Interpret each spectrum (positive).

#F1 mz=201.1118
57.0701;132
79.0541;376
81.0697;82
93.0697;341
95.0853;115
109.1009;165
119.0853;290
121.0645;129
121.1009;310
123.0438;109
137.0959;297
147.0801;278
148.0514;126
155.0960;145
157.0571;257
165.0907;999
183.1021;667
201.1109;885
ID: Main product ions: 183.1021 C10H15O3+, 165.0907 C10H13O2+, 79.0541 C6H7+. Ion formula C10H17O4+; adduct and structure open. tR 6.4 min.

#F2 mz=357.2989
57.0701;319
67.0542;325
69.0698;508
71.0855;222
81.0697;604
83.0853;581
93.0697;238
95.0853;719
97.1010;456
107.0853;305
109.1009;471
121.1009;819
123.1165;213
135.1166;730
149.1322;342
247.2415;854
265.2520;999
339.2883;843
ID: Main product ions: 339.2883 C21H39O3+, 265.2520 C18H33O+, 247.2415 C18H31+, 135.1166 C10H15+. MG 18:1, C21H40O4, [M+H]+ (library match). Compound class: monoacylglycerol. tR 6.4 min.

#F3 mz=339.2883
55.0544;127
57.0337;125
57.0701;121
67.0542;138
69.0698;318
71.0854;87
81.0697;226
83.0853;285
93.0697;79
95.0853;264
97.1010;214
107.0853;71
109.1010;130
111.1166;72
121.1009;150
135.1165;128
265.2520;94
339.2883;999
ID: Ion formula C21H39O3+; adduct and structure open. Likely class: Glycerolipids. tR 6.4 min.

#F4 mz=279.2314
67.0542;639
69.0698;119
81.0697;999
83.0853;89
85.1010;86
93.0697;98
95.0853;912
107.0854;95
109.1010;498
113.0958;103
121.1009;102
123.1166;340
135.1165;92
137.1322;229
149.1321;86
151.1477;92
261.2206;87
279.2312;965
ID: Peaks explained: 95.0853 C7H11+, 81.0697 C6H9+, 67.0542 C5H7+. Ion formula C18H31O2+; adduct and structure open. Likely class: Fatty Acyls. tR 6.5 min.

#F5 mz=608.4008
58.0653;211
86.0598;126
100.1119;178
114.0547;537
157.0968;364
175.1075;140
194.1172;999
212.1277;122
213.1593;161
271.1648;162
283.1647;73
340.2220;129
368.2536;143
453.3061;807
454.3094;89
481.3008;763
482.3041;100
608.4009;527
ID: Ion C31H54N5O7+, likely [M+H]+ of C31H53N5O7; structure open. Likely class: Peptidomimetics. tR 6.5 min.
Ranked candidates for C31H53N5O7 [M+H]+: CCC(C)C1NC(=O)C2CCCN2C(=O)C(C(C)CC)OC(=O)CCNC(=O)C(C)N(C)C(=O)C(C(C)CC)N(C)C1=O 7% | CCC(C)C1N=C(O)C2CCCN2C(=O)C(CC(C)C)OC(=O)CCN=C(O)C(C)N(C)C(=O)C(C(C)CC)N(C)C1=O 6% | other 87%

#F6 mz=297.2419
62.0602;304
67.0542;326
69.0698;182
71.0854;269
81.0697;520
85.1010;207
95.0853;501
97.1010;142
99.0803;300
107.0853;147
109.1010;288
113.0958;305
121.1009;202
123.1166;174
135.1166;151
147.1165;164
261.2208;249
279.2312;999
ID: Ion formula C18H33O3+; adduct and structure open. tR 6.5 min.

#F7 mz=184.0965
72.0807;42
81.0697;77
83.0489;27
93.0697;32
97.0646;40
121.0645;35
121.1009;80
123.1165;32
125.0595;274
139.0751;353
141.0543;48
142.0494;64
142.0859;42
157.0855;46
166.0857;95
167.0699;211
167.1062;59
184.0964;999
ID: Ion C9H14NO3+, likely [M+H]+ of C9H13NO3; structure open. tR 6.5 min.
Ranked candidates for C9H13NO3 [M+H]+: 3-Aipta, CC(=O)C1=C(O)C(C(C)C)NC1=O 20% | other 80%

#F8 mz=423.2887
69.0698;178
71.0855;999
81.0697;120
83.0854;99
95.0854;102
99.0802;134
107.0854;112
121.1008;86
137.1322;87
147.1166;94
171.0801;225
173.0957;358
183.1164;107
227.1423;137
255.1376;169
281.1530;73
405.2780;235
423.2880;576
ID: Main product ions: 173.0957 C12H13O+, 71.0855 C5H11+. Ion formula C28H39O3+; adduct and structure open. tR 6.6 min.

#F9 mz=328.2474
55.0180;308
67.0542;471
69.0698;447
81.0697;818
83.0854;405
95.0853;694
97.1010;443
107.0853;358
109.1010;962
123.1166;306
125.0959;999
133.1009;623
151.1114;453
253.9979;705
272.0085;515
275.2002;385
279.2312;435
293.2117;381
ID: Ion C18H34NO4+, likely [M+NH4]+ of C18H30O4; structure open. tR 6.6 min.

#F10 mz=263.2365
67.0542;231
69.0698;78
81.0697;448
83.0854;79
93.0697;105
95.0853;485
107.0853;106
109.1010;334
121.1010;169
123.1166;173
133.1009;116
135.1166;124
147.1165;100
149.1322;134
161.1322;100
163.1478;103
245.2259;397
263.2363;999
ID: Assigned ions: 245.2259 C18H29+, 123.1166 C9H15+, 109.1010 C8H13+, 95.0853 C7H11+, 81.0697 C6H9+, 67.0542 C5H7+. Ion formula C18H31O+; adduct and structure open. Likely class: Fatty Acyls. tR 6.6 min.

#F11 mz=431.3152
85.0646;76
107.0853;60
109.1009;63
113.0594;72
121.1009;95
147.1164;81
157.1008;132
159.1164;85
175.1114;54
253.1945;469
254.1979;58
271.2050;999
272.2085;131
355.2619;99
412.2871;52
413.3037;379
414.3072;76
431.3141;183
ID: Peaks explained: 271.2050 C19H27O+, 253.1945 C19H25+, 157.1008 C12H13+. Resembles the [M+H]+ spectrum of diosgenin (CC1CCC2(OC1)OC1CC3C4CC=C5CC(O)CCC5(C)C4CCC3(C)C1C2C, m/z 415.3207); the precursor differs by +O. Ion C27H43O4+, neutral C27H42O4. The link is tentative. tR 6.6 min.

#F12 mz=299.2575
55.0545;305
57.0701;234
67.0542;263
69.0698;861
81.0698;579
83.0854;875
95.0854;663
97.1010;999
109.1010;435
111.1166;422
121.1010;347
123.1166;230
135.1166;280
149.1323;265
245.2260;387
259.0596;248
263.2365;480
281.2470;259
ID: Main product ions: 97.1010 C7H13+, 83.0854 C6H11+, 69.0698 C5H9+. Ion formula C18H35O3+; adduct and structure open. tR 6.6 min.

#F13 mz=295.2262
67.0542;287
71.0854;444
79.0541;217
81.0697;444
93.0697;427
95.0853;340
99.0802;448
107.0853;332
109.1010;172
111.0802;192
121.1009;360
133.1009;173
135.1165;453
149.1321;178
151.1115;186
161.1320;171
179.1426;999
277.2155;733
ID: Peaks explained: 277.2155 C18H29O2+, 179.1426 C12H19O+. [M+H]+ of FA 18:3;O, C18H30O3; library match, given at the level the spectrum supports. Class: fatty acid. tR 6.6 min.

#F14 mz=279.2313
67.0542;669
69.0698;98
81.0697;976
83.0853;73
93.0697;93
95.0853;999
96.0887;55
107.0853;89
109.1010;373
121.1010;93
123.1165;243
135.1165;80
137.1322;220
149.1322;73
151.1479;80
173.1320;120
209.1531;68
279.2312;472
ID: Ion formula C18H31O2+; adduct and structure open. Likely class: Fatty Acyls. tR 6.6 min.

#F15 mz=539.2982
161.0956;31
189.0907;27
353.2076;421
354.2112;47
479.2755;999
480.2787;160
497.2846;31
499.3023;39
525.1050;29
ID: Unknown. tR 6.7 min.

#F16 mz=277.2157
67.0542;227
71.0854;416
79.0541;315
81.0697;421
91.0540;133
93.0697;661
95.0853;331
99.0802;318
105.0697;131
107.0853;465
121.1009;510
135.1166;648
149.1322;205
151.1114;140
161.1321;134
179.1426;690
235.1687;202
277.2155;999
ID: Peaks explained: 179.1426 C12H19O+, 135.1166 C10H15+, 93.0697 C7H9+. Ion formula C18H29O2+; adduct and structure open. May be an in-source fragment. tR 6.7 min.

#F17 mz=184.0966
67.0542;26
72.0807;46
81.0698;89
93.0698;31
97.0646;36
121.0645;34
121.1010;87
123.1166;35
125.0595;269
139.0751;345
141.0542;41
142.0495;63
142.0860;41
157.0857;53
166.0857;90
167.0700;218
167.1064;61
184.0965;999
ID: Ion formula C9H14NO3+; adduct and structure open. tR 6.7 min.

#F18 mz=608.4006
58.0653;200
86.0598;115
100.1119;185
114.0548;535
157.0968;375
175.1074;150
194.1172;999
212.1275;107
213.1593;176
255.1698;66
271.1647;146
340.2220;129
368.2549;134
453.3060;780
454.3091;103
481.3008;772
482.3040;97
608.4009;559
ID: Peaks explained: 453.3060 C23H41N4O5+, 194.1172 C11H16NO2+. Ion C31H54N5O7+, likely [M+H]+ of C31H53N5O7; structure open. Likely class: Peptidomimetics. tR 6.7 min.
Ranked candidates for C31H53N5O7 [M+H]+: CCC(C)C1NC(=O)C2CCCN2C(=O)C(C(C)CC)OC(=O)CCNC(=O)C(C)N(C)C(=O)C(C(C)CC)N(C)C1=O 7% | CCC(C)C1N=C(O)C2CCCN2C(=O)C(CC(C)C)OC(=O)CCN=C(O)C(C)N(C)C(=O)C(C(C)CC)N(C)C1=O 6% | other 87%

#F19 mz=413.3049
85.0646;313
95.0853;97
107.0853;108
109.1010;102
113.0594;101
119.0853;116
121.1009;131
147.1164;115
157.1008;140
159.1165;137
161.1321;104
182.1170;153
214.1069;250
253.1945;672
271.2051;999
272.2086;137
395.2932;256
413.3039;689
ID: Ion formula C27H41O3+; adduct and structure open. Likely class: Steroids and steroid derivatives. tR 6.7 min.

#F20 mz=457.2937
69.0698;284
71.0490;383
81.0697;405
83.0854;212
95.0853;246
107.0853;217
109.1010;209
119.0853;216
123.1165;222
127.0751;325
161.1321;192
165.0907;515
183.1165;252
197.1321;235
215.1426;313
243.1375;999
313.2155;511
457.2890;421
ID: Main product ions: 313.2155 C21H29O2+, 243.1375 C16H19O2+, 165.0907 C10H13O2+, 127.0751 C7H11O2+, 81.0697 C6H9+, 71.0490 C4H7O+. Ion formula C28H41O5+; adduct and structure open. tR 6.8 min.

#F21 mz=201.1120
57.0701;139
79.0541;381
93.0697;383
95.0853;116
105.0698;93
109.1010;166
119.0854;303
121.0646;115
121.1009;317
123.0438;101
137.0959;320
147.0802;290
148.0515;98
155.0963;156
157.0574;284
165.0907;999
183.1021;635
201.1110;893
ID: Ion formula C10H17O4+; adduct and structure open. tR 6.8 min.

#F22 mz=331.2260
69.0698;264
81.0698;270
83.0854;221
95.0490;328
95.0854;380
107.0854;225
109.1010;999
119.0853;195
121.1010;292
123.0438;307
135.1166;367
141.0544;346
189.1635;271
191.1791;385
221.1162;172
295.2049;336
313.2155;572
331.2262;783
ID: Fragment formulas: 313.2155 C21H29O2+, 109.1010 C8H13+. Ion formula C21H31O3+; adduct and structure open. Likely class: Prenol lipids. tR 6.8 min.

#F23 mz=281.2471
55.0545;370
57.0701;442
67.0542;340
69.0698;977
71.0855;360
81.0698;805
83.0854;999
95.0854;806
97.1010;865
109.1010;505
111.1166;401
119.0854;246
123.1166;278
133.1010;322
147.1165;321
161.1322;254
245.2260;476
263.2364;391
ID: Ion formula C18H33O2+; adduct and structure open. Likely class: Fatty Acyls. tR 6.8 min.

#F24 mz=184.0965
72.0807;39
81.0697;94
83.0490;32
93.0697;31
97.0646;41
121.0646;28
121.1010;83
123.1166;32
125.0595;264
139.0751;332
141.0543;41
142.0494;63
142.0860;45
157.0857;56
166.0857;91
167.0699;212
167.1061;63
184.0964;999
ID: Assigned ions: 167.0699 C9H11O3+, 166.0857 C9H12NO2+, 142.0494 C6H8NO3+, 139.0751 C8H11O2+, 125.0595 C7H9O2+, 81.0697 C6H9+. Ion C9H14NO3+, likely [M+H]+ of C9H13NO3; structure open. tR 6.9 min.
Ranked candidates for C9H13NO3 [M+H]+: 3-Aipta, CC(=O)C1=C(O)C(C(C)C)NC1=O 20% | other 80%

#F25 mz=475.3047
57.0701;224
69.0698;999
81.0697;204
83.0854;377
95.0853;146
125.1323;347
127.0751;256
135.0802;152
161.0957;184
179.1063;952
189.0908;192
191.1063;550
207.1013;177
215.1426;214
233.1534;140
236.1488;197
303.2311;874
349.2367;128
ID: Fragment formulas: 303.2311 C20H31O2+, 179.1063 C11H15O2+, 69.0698 C5H9+. Ion formula C28H43O6+; adduct and structure open. Likely class: Prenol lipids. tR 6.9 min.

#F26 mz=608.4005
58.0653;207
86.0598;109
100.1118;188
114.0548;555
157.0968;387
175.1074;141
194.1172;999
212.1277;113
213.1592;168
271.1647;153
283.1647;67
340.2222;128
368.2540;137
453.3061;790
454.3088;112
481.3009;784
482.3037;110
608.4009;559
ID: Ion C31H54N5O7+, likely [M+H]+ of C31H53N5O7; structure open. Likely class: Peptidomimetics. tR 6.9 min.
Ranked candidates for C31H53N5O7 [M+H]+: CCC(C)C1NC(=O)C2CCCN2C(=O)C(C(C)CC)OC(=O)CCNC(=O)C(C)N(C)C(=O)C(C(C)CC)N(C)C1=O 7% | CCC(C)C1N=C(O)C2CCCN2C(=O)C(CC(C)C)OC(=O)CCN=C(O)C(C)N(C)C(=O)C(C(C)CC)N(C)C1=O 6% | other 87%

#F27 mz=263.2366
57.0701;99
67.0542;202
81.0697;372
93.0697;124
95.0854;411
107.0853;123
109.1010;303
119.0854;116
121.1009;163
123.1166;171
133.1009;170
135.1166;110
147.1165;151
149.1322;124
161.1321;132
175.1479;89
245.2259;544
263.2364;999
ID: Fragment formulas: 245.2259 C18H29+, 95.0854 C7H11+, 81.0697 C6H9+. Ion formula C18H31O+; adduct and structure open. Likely class: Fatty Acyls. tR 6.9 min.

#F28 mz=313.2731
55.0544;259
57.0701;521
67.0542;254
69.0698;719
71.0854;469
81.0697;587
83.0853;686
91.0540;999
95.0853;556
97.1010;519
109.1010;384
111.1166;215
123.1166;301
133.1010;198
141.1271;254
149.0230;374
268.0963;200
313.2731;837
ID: Fragments: 95.0853 C7H11+, 91.0540 C7H7+, 83.0853 C6H11+, 81.0697 C6H9+, 69.0698 C5H9+, 57.0701 C4H9+. Ion formula C19H37O3+; adduct and structure open. Likely class: Fatty Acyls. tR 7.0 min.

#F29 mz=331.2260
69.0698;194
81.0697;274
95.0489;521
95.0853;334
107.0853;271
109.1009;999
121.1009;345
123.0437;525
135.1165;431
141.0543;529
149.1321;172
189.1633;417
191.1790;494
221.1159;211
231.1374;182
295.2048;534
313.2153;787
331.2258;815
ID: Main product ions: 313.2153 C21H29O2+, 109.1009 C8H13+. Ion formula C21H31O3+; adduct and structure open. Likely class: Prenol lipids. tR 7.0 min.

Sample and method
Species: Alternaria
Instrument: Q Exactive
This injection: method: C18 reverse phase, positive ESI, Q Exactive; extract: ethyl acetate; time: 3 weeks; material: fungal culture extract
Study: Chemical and Genetic Fungal Diversity
